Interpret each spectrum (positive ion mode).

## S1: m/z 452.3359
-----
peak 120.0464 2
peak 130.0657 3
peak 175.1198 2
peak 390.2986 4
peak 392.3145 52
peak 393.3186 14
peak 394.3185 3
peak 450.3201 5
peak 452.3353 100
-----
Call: The ion is C24H47NNaO5+. This ion alone may not settle the call. RT 4.6 min.

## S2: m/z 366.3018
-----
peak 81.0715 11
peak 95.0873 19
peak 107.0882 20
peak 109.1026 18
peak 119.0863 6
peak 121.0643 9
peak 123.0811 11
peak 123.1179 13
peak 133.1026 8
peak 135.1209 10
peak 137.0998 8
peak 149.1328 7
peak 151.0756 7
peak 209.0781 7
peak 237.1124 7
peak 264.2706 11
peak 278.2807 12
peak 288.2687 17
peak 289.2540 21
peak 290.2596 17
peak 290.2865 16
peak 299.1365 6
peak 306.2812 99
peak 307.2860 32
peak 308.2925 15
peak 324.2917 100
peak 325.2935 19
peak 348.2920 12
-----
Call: The ion is C22H40NO3+. RT 4.8 min.

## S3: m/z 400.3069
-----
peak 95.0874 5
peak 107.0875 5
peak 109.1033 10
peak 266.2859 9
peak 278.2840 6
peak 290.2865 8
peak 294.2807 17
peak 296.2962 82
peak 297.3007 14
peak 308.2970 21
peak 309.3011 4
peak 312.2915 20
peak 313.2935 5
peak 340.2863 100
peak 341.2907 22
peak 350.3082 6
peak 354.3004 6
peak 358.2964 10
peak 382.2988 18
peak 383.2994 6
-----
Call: C22H42NO5+; most likely C22H41NO5 as [M+H]+. No structure assigned. RT 4.6 min.

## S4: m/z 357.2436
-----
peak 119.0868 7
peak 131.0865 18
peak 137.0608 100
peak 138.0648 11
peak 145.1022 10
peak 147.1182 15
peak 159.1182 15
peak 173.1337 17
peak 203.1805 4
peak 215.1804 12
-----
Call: The ion is C23H33O3+. RT 4.6 min.

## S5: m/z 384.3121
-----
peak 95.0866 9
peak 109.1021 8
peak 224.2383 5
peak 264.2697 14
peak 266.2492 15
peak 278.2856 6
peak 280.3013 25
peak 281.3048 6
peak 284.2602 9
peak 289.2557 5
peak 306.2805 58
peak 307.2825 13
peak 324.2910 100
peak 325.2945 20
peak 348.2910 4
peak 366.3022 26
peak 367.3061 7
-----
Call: The ion is C22H42NO4+. RT 4.7 min.

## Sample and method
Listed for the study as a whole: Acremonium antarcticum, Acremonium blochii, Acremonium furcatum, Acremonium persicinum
MS platform: impact HD
Preparation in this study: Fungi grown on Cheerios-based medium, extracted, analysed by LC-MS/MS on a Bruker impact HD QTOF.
Medium: Cheerios-based medium
Method: LC-MS/MS, Bruker impact HD
Study: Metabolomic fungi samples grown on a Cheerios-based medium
